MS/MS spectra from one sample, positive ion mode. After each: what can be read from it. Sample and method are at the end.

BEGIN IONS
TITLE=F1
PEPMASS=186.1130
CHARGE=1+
57.034 6 C3H5O+ (C6H11NO2 lost)
58.066 5 C3H8N+ (C6H8O3 lost)
68.050 8 C4H6N+ (C5H10O3 lost)
69.071 17 C5H9+ (C4H7NO3 lost)
70.030 15 C3H4NO+ (C6H12O2 lost)
72.045 26 C3H6NO+ (C6H10O2 lost)
73.066 10 C4H9O+ (C5H7NO2 lost)
84.045 6 C4H6NO+ (C5H10O2 lost)
84.082 20 C5H10N+ (C4H6O3 lost)
86.097 9 C5H12N+ (C4H4O3 lost)
95.086 6 C7H11+ (C2H5NO3 lost)
122.097 7 C8H12N+ (CH2O2 + H2O lost)
140.107 100 C8H14NO+ (CH2O2 lost)
186.113 60 C9H16NO3+ precursor
END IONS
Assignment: Likely formula C9H15NO3 ([M+H]+, ion C9H16NO3+). Likely class: Carboxylic acids and derivatives. Eluted at 5.2 min.

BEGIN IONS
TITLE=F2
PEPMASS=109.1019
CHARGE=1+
51.893 3
53.039 3
55.055 6 C4H7+ (C4H6 lost)
65.039 3
67.055 100 C5H7+ (C3H6 lost)
72.938 6
79.055 6 C6H7+ (C2H6 lost)
81.071 20 C6H9+ (C2H4 lost)
87.005 6
102.085 3
109.102 42 C8H13+ precursor
END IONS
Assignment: Composition C8H13+; not identified further. Eluted at 5.2 min.

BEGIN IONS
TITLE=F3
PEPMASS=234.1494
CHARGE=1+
56.050 2
88.022 2
117.058 3
132.081 2
158.097 12 C11H12N+ (C3H8O2 lost)
159.104 21 C11H13N+•
160.112 2
188.144 75 C13H18N+ (CH2O2 lost)
216.117 3
216.138 85 C14H18NO+ (H2O lost)
234.149 100 C14H20NO2+ precursor
END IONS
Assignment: Composition C14H20NO2+; not identified further. Eluted at 5.2 min.

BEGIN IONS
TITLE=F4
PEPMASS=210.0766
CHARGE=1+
55.055 7 C4H7+ (C6H5NO4 lost)
72.050 6
79.100 5
94.066 27 C6H8N+ (C4H4O4 lost)
122.060 17 C7H8NO+ (C3H4O3 lost)
135.044 6 C8H7O2+ (C2H5NO2 lost)
136.076 8 C8H10NO+ (C2H2O3 lost)
150.055 100 C8H8NO2+ (C2H4O2 lost)
164.071 40 C9H10NO2+ (CH2O2 lost)
164.106 6
192.065 18
196.911 7
END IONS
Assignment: Composition C10H12NO4+; not identified further. Eluted at 5.2 min.

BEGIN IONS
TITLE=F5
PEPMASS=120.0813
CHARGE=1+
56.050 18 C3H6N+ (C5H4 lost)
74.061 21
93.071 10 C7H9+ (HCN lost)
103.055 34 C8H7+ (NH3 lost)
120.081 100 C8H10N+ precursor
END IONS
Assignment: Composition C8H10N+; not identified further. Eluted at 5.3 min.

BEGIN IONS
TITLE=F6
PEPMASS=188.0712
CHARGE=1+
55.019 15 C3H3O+ (C8H7NO lost)
115.055 2
118.066 40 C8H8N+ (C3H2O2 lost)
132.045 7 C8H6NO+ (C3H4O lost)
132.081 19 C9H10N+ (C2O2 lost)
142.065 3
146.060 3
160.076 100 C10H10NO+ (CO lost)
188.071 19 C11H10NO2+ precursor
END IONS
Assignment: Composition C11H10NO2+; not identified further. May be an in-source fragment. Eluted at 5.3 min.

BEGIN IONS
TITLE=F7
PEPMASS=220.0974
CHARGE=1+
68.050 11 C4H6N+ (C8H8O3 lost)
72.045 7 C3H6NO+ (C9H8O2 lost)
79.055 16 C6H7+ (C6H7NO3 lost)
91.055 16 C7H7+ (C5H7NO3 lost)
103.055 15 C8H7+ (C4H7NO3 lost)
105.070 76 C8H9+ (C4H5NO3 lost)
107.050 17 C7H7O+ (C5H7NO2 lost)
120.081 17 C8H10N+ (C4H4O3 lost)
129.070 16 C10H9+ (C2H5NO3 lost)
130.066 17 C9H8N+ (C3H6O3 lost)
146.096 18 C10H12N+ (C2H2O3 lost)
156.081 17 C11H10N+ (CH2O2 + H2O lost)
174.092 97 C11H12NO+ (CH2O2 lost)
220.097 100 C12H14NO3+ precursor
END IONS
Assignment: Composition C12H14NO3+; not identified further. Likely class: Carboxylic acids and derivatives. Eluted at 5.4 min.

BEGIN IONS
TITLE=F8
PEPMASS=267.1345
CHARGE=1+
57.071 4 C4H9+
69.071 5 C5H9+ (C8H10N2O4 lost)
84.081 10 C5H10N+ (C8H9NO4 lost)
93.071 4
134.097 100 C9H12N+ (C4H7NO4 lost)
140.994 4
161.108 19 C10H13N2+ (C3H6O4 lost)
162.091 28 C10H12NO+ (C3H7NO3 lost)
168.990 4
191.813 4
197.129 14 C10H17N2O2+ (C3H2O2 lost)
239.139 28 C12H19N2O3+ (CO lost)
249.126 5 C13H17N2O3+ (H2O lost)
267.132 4
END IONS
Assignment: Likely formula C13H18N2O4 ([M+H]+, ion C13H19N2O4+). Likely class: Carboxylic acids and derivatives. Eluted at 5.4 min.
Ranked candidates for C13H18N2O4 [M+H]+: CC(=O)NC(CCCCn1cccc1C=O)C(=O)O (in silico) 0.19; not listed 0.81

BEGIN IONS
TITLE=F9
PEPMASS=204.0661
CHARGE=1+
55.019 7 C3H3O+ (C8H7NO2 lost)
85.029 3
106.066 7 C7H8N+ (C4H2O3 lost)
120.081 2
130.065 60 C9H8N+ (C2H2O3 lost)
139.983 3
148.076 100 C9H10NO+ (C2O2 lost)
158.060 44 C10H8NO+ (CH2O2 lost)
176.071 18
186.054 3
204.066 21 C11H10NO3+ precursor
END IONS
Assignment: Likely formula C11H9NO3 ([M+H]+, ion C11H10NO3+). Eluted at 5.4 min.
Ranked candidates for C11H9NO3 [M+H]+: Indole-3-pyrubate, O=C(O)C(=O)Cc1c[nH]c2ccccc12 0.18; not listed 0.82

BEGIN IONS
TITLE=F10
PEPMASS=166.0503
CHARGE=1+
53.039 3
65.040 3
67.055 4
84.960 5
92.050 9 C6H6N+ (C2H2O3 lost)
103.055 4
108.045 3
120.045 100 C7H6NO+ (CH2O2 lost)
120.081 53
122.060 2
138.055 6 C7H8NO2+ (CO lost)
142.967 15
148.040 45 C8H6NO2+ (H2O lost)
166.050 4 C8H8NO3+ precursor
END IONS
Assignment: Likely formula C8H7NO3 ([M+H]+, ion C8H8NO3+). Eluted at 5.4 min.
Ranked candidates for C8H7NO3 [M+H]+: Formylanthranilic acid, O=CNc1ccccc1C(=O)O 0.48; Isatinic acid, Nc1ccccc1C(=O)C(=O)O 0.11; 2-Hydroxy-4H-benzo[1,4]oxazin-3-one, O=C1Nc2ccccc2OC1O 0.09; not listed 0.32

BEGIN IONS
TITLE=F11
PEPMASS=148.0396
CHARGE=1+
51.963 5
53.040 6
57.040 6
65.039 5 C5H5+ (C3HNO2 lost)
92.050 13 C6H6N+ (C2O2 lost)
100.049 5
120.045 24 C7H6NO+ (CO lost)
148.039 100 C8H6NO2+ precursor
END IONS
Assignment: Composition C8H6NO2+; not identified further. Eluted at 5.5 min.

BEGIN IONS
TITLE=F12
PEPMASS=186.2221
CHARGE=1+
55.055 2 C4H7+ (C8H21N lost)
55.935 4
57.071 12 C4H9+ (C8H19N lost)
74.097 5 C4H12N+ (C8H16 lost)
81.071 2
86.060 1
88.022 4
95.086 1
116.972 1
130.159 13 C8H20N+ (C4H8 lost)
140.107 1
186.222 100 C12H28N+ precursor
END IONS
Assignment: Composition C12H28N+; not identified further. Likely class: Organonitrogen compounds. Eluted at 5.5 min.

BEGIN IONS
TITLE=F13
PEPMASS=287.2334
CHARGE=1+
55.055 3
57.071 20 C4H9+
58.066 5 C3H8N+
72.894 3
85.029 4
93.037 4
113.061 5 C6H9O2+ (C9H22N2O lost)
127.112 11 C8H15O+ (C7H16N2O2 lost)
135.057 3
145.879 3
184.170 100 C11H22NO+ (C4H9NO2 lost)
260.167 3
287.234 4 C15H31N2O3+ precursor
END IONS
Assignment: Composition C15H31N2O3+; not identified further. Eluted at 5.5 min.
Ranked candidates for C15H30N2O3 [M+H]+: carboxymethyl-dimethyl-[3-(octanoylamino)propyl]azanium, CCCCCCCC(=O)NCCC[N+](C)(C)CC(=O)[O-] 0.23; not listed 0.77

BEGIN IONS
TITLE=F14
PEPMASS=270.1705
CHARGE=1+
57.071 15 C4H9+
67.055 17 C5H7+
76.040 100 C2H6NO2+ (C12H18O2 lost)
79.055 31 C6H7+ (C8H17NO4 lost)
81.071 19 C6H9+ (C8H15NO4 lost)
93.071 47 C7H9+ (C7H15NO4 lost)
107.086 26 C8H11+ (C6H13NO4 lost)
133.101 21 C10H13+ (C4H11NO4 lost)
135.117 40 C10H15+ (C4H9NO4 lost)
149.133 27 C11H17+ (C3H7NO4 lost)
153.128 21 C10H17O+ (C4H7NO3 lost)
177.128 27 C12H17O+ (C2H7NO3 lost)
252.160 28 C14H22NO3+ (H2O lost)
270.170 33 C14H24NO4+ precursor
END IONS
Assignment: Likely formula C14H23NO4 ([M+H]+, ion C14H24NO4+). Likely class: Carboxylic acids and derivatives. Eluted at 5.5 min.
Ranked candidates for C14H23NO4 [M+H]+: CCCCCC1C(=O)CCC1CC(=O)NCC(=O)O (in silico) 0.12; not listed 0.88

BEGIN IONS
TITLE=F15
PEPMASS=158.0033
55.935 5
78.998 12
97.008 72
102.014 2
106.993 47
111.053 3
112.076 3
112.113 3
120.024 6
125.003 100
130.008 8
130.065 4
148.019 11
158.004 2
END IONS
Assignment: Unknown. Eluted at 5.6 min.

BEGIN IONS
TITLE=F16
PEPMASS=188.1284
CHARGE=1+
55.055 5 C4H7+ (C5H11NO3 lost)
83.086 4
100.113 100 C6H14N+ (C3H4O3 lost)
142.123 11 C8H16NO+ (CH2O2 lost)
146.060 2
146.118 15 C7H16NO2+ (C2H2O lost)
END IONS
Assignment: Likely formula C9H17NO3 ([M+H]+, ion C9H18NO3+). Likely class: Carboxylic acids and derivatives. Eluted at 5.6 min.
Ranked candidates for C9H17NO3 [M+H]+: 2-acetamidoheptanoic acid, CCCCCC(NC(C)=O)C(=O)O 0.32; not listed 0.68

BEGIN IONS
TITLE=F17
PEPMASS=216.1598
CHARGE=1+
57.071 9 C4H9+ (C7H13NO3 lost)
67.055 14 C5H7+ (C6H15NO3 lost)
69.071 44 C5H9+ (C6H13NO3 lost)
81.071 12 C6H9+ (C5H13NO3 lost)
83.086 9 C6H11+ (C5H11NO3 lost)
93.071 9 C7H9+ (C4H13NO3 lost)
95.086 9 C7H11+ (C4H11NO3 lost)
97.065 9 C6H9O+ (C5H13NO2 lost)
107.086 13 C8H11+ (C3H11NO3 lost)
135.117 24 C10H15+ (CH7NO3 lost)
152.144 22 C10H18N+ (CH2O2 + H2O lost)
153.128 11 C10H17O+ (CH5NO2 lost)
170.154 8 C10H20NO+ (CH2O2 lost)
198.149 100 C11H20NO2+ (H2O lost)
END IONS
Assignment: Likely formula C11H21NO3 ([M+H]+, ion C11H22NO3+). Eluted at 5.6 min.

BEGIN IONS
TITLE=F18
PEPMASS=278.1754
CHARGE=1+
91.055 5 C7H7+ (C9H17NO3 lost)
95.086 5 C7H11+ (C9H13NO3 lost)
103.055 4 C8H7+ (C8H17NO3 lost)
105.070 4
117.899 4
118.156 4
119.073 13 C8H9N+•
120.081 25 C8H10N+ (C8H14O3 lost)
130.065 8 C9H8N+ (C7H16O3 lost)
143.110 3
183.174 4
214.159 4 C15H20N+ (CH2O2 + H2O lost)
232.170 100 C15H22NO+ (CH2O2 lost)
278.175 35 C16H24NO3+ precursor
END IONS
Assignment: Likely formula C16H23NO3 ([M+H]+, ion C16H24NO3+). Likely class: Carboxylic acids and derivatives. Eluted at 5.6 min.
Ranked candidates for C16H23NO3 [M+H]+: CCCCCC(=O)CNC(Cc1ccccc1)C(=O)O (in silico) 0.18; not listed 0.82

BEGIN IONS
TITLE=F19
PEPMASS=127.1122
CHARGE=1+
53.040 9 C4H5+ (C4H10O lost)
55.019 22 C3H3O+ (C5H12 lost)
55.055 5 C4H7+ (C4H8O lost)
57.034 100 C3H5O+ (C5H10 lost)
71.050 18 C4H7O+ (C4H8 lost)
81.034 12
81.071 8 C6H9+ (C2H6O lost)
82.066 10
99.045 9
99.912 4
127.112 9 C8H15O+ precursor
END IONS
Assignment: Likely formula C8H14O ([M+H]+, ion C8H15O+). Eluted at 5.7 min.
Ranked candidates for C8H14O [M+H]+: octenal, CCCCCC=CC=O 0.46; Oct-1-en-3-one, C=CC(=O)CCCCC 0.20; 5-methylhept-1-en-3-one, C=CC(=O)CC(C)CC 0.04; not listed 0.30

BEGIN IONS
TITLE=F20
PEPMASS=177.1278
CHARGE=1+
53.040 10 C4H5+ (C8H12O lost)
55.019 4 C3H3O+ (C9H14 lost)
56.050 14
57.967 3
59.050 5 C3H7O+ (C9H10 lost)
79.055 54 C6H7+ (C6H10O lost)
81.034 21 C5H5O+ (C7H12 lost)
88.022 9
91.055 4
95.050 5 C6H7O+ (C6H10 lost)
102.056 14
107.050 100 C7H7O+ (C5H10 lost)
117.071 4 C9H9+ (C3H8O lost)
177.128 8 C12H17O+ precursor
END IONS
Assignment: Composition C12H17O+; not identified further. Eluted at 5.8 min.

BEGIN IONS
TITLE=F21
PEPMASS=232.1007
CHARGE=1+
55.055 20 C4H7+ (C6H11NO3S lost)
58.996 61 C2H3S+ (C8H15NO3 lost)
69.071 14 C5H9+ (C5H9NO3S lost)
83.086 18 C6H11+ (C4H7NO3S lost)
86.007 51 C3H4NS+ (C7H14O3 lost)
86.991 21 C3H3OS+ (C7H15NO2 lost)
105.001 16 C3H5O2S+ (C7H13NO lost)
110.097 19 C7H12N+ (C3H6O3S lost)
140.107 39 C8H14NO+ (C2H4O2S lost)
168.084 23 C9H14NS+ (CH2O2 + H2O lost)
186.095 22
204.105 19 C9H18NO2S+ (CO lost)
214.089 26
232.101 100 C10H18NO3S+ precursor
END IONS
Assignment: Ion formula probably C10H18NO3S+. Eluted at 5.9 min.
Ranked candidates for C10H17NO3S [M+H]+: CCCCCC(=O)C1NC(C(=O)O)CS1 (in silico) 0.17; not listed 0.83

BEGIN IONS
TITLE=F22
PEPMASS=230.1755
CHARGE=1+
55.055 16 C4H7+ (C8H17NO3 lost)
57.071 7 C4H9+ (C8H15NO3 lost)
67.055 13 C5H7+ (C7H17NO3 lost)
69.071 30 C5H9+ (C7H15NO3 lost)
81.071 13 C6H9+ (C6H15NO3 lost)
83.086 21 C6H11+ (C6H13NO3 lost)
93.071 13 C7H9+ (C5H15NO3 lost)
97.065 7 C6H9O+ (C6H15NO2 lost)
107.086 8 C8H11+ (C4H13NO3 lost)
121.102 7 C9H13+ (C3H11NO3 lost)
149.133 20 C11H17+ (CH7NO3 lost)
166.159 20 C11H20N+ (CH2O2 + H2O lost)
194.154 7
212.165 100 C12H22NO2+ (H2O lost)
END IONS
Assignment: Likely formula C12H23NO3 ([M+H]+, ion C12H24NO3+). Eluted at 6.0 min.

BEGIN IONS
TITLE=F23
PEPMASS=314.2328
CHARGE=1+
60.082 19 C3H10N+
69.071 5 C5H9+
85.029 100 C4H5O2+
86.992 3
113.893 4
135.117 3
140.098 4
178.993 3
228.048 3
249.901 3
314.232 43 C17H32NO4+ precursor
END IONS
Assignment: Composition C17H32NO4+; not identified further. Likely class: Fatty Acyls. Eluted at 6.0 min.

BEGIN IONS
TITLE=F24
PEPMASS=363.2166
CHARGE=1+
91.055 9 C7H7+
93.071 8 C7H9+
95.086 8 C7H11+
97.066 15 C6H9O+
105.071 12 C8H9+
107.086 8 C8H11+
119.086 9 C9H11+
121.065 24 C8H9O+
123.081 13 C8H11O+
133.065 7 C9H9O+
281.189 7
309.184 9
345.207 8 C21H29O4+ (H2O lost)
363.217 100 C21H31O5+ precursor
END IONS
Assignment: Likely formula C21H30O5 ([M+H]+, ion C21H31O5+). Likely class: Steroids and steroid derivatives. Eluted at 6.1 min.
Ranked candidates for C21H30O5 [M+H]+: Hydrocortisone, CC12CCC(=O)C=C1CCC1C2C(O)CC2(C)C1CCC2(O)C(=O)CO 0.13; 6-Hydroxycorticosterone, CC12CCC(=O)C=C1C(O)CC1C2C(O)CC2(C)C(C(=O)CO)CCC12 0.07; CC12CCC(=O)C=C1CCC1C2C(O)CC2(C=O)C(C(O)CO)CCC12 0.06; CC12CCC(=O)C=C1CCC1C2C(O)CC2(C)C(C(=O)C(O)O)CCC12 0.05; not listed 0.69

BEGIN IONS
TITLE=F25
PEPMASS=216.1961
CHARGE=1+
55.055 100 C4H7+ (C8H19NO2 lost)
57.071 44 C4H9+ (C8H17NO2 lost)
67.055 18 C5H7+ (C7H19NO2 lost)
69.071 59 C5H9+ (C7H17NO2 lost)
81.071 42 C6H9+ (C6H17NO2 lost)
83.086 68 C6H11+ (C6H15NO2 lost)
93.070 20 C7H9+ (C5H17NO2 lost)
95.086 24 C7H11+ (C5H15NO2 lost)
97.065 21 C6H9O+ (C6H17NO lost)
97.102 46 C7H13+ (C5H13NO2 lost)
107.086 29 C8H11+ (C4H15NO2 lost)
163.148 70 C12H19+ (2 H2O + NH3 lost)
181.159 40
198.186 23 C12H24NO+ (H2O lost)
END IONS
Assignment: Composition C12H26NO2+; not identified further. Likely class: Fatty Acyls. Eluted at 6.1 min.

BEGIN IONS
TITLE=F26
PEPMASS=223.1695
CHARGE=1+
57.071 34 C4H9+ (C10H14O2 lost)
67.055 30 C5H7+ (C9H16O2 lost)
79.055 64 C6H7+ (C8H16O2 lost)
81.071 34 C6H9+ (C8H14O2 lost)
93.071 100 C7H9+ (C7H14O2 lost)
95.086 28 C7H11+ (C7H12O2 lost)
107.086 42 C8H11+ (C6H12O2 lost)
121.065 31 C8H9O+ (C6H14O lost)
121.102 21 C9H13+ (C5H10O2 lost)
135.080 19 C9H11O+ (C5H12O lost)
155.975 20
163.149 34 C12H19+ (C2H4O2 lost)
205.159 22 C14H21O+ (H2O lost)
223.170 24 C14H23O2+ precursor
END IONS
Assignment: Composition C14H23O2+; not identified further. Eluted at 6.2 min.

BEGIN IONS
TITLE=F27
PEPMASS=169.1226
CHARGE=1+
67.055 10 C5H7+ (C5H10O2 lost)
71.050 9 C4H7O+ (C6H10O lost)
81.071 11 C6H9+ (C4H8O2 lost)
91.055 14 C7H7+ (C3H10O2 lost)
93.071 100 C7H9+ (C3H8O2 lost)
95.086 8 C7H11+ (C3H6O2 lost)
105.070 11 C8H9+ (C2H8O2 lost)
107.086 12 C8H11+ (C2H6O2 lost)
109.102 6 C8H13+ (C2H4O2 lost)
111.081 12 C7H11O+ (C3H6O lost)
123.117 5 C9H15+ (CH2O2 lost)
128.951 10
133.102 27 C10H13+ (2 H2O lost)
151.112 12 C10H15O+ (H2O lost)
END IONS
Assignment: Likely formula C10H16O2 ([M+H]+, ion C10H17O2+). Eluted at 6.2 min.

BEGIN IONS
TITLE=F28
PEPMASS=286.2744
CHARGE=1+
53.039 1
55.055 30 C4H7+
57.071 6 C4H9+
58.066 2 C3H8N+
59.050 5 C3H7O+
60.051 1
69.071 1
71.086 1
72.903 1
83.050 7 C5H7O+
84.082 3 C5H10N+
101.060 22 C5H9O2+ (C12H27N lost)
186.222 12 C12H28N+ (C5H8O2 lost)
286.275 100 C17H36NO2+ precursor
END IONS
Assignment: Likely formula C17H36NO2 ([M]+, ion C17H36NO2+). Eluted at 6.3 min.
Ranked candidates for C17H36NO2 [M]+: CCCCCCCCCC[N+](C)(C)CCCCC(=O)O (in silico) 0.23; not listed 0.77

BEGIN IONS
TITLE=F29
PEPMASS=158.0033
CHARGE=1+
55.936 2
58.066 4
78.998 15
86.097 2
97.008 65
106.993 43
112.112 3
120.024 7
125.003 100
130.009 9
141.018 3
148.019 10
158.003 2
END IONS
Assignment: No annotation. Eluted at 6.3 min.

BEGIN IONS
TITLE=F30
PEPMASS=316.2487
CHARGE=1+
57.071 2
60.082 20 C3H10N+
68.880 4
71.086 3
85.029 100 C4H5O2+
109.102 2
144.103 2
257.174 3
272.077 2
316.249 36 C17H34NO4+ precursor
END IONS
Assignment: Level 3: CAR 10:0 | C17H33NO4 | [M+H]+. Eluted at 6.3 min.

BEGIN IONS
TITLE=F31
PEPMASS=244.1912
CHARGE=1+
55.055 19 C4H7+ (C9H19NO3 lost)
57.071 11 C4H9+ (C9H17NO3 lost)
67.055 9 C5H7+ (C8H19NO3 lost)
69.071 12 C5H9+ (C8H17NO3 lost)
81.071 19 C6H9+ (C7H17NO3 lost)
83.086 19 C6H11+ (C7H15NO3 lost)
93.071 6 C7H9+ (C6H17NO3 lost)
95.086 14 C7H11+ (C6H15NO3 lost)
97.102 9 C7H13+ (C6H13NO3 lost)
107.086 9 C8H11+ (C5H15NO3 lost)
121.102 7 C9H13+ (C4H13NO3 lost)
163.148 13 C12H19+ (CH7NO3 lost)
180.175 22 C12H22N+ (CH2O2 + H2O lost)
226.180 100 C13H24NO2+ (H2O lost)
END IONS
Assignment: Likely formula C13H25NO3 ([M+H]+, ion C13H26NO3+). Likely class: Fatty Acyls. Eluted at 6.4 min.
Ranked candidates for C13H25NO3 [M+H]+: 13-amino-13-oxotridecanoic acid, NC(=O)CCCCCCCCCCCC(=O)O (in silico) 0.21; not listed 0.79

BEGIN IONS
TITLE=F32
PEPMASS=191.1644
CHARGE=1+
56.912 3
57.071 18 C4H9+ (C6H14O3 lost)
59.050 100 C3H7O+ (C7H16O2 lost)
105.963 33
116.967 14
139.983 9
144.961 4
145.101 2
149.953 6
167.964 5
167.977 19
189.022 3
END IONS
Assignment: Likely formula C10H22O3 ([M+H]+, ion C10H23O3+). Likely class: Organooxygen compounds. Eluted at 6.6 min.
Ranked candidates for C10H22O3 [M+H]+: 1-(1-butoxypropan-2-yloxy)propan-2-ol, CCCCOCC(C)OCC(C)O 0.21; 3-(3-butoxypropoxy)propan-1-ol, CCCCOCCCOCCCO (in silico) 0.05; 2-(2-butoxypropoxy)propan-1-ol, CCCCOC(C)COC(C)CO 0.04; not listed 0.70

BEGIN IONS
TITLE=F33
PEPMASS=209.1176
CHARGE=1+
55.055 9 C4H7+ (C8H10O3 lost)
67.055 10 C5H7+ (C7H10O3 lost)
79.055 9 C6H7+ (C6H10O3 lost)
81.071 13 C6H9+ (C6H8O3 lost)
83.050 11 C5H7O+ (C7H10O2 lost)
93.071 16 C7H9+ (C5H8O3 lost)
95.050 11 C6H7O+ (C6H10O2 lost)
95.086 7 C7H11+ (C5H6O3 lost)
107.050 42 C7H7O+ (C5H10O2 lost)
153.055 43 C8H9O3+ (C4H8 lost)
163.112 7
167.107 100 C10H15O2+ (C2H2O lost)
181.122 12
209.118 41 C12H17O3+ precursor
END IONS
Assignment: Composition C12H17O3+; not identified further. May be an in-source fragment. Eluted at 6.6 min.

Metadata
Sample origin: Mus musculus
MS platform: Q Exactive
Preparation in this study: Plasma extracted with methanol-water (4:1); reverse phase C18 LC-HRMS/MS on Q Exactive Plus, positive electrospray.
Sample metadata: health: healthy; method: C18 positive, Q Exactive Plus; material: blood plasma; extract: methanol-water (4:1); treatment: prebiotic; strain: C57Bl/6j
Dataset: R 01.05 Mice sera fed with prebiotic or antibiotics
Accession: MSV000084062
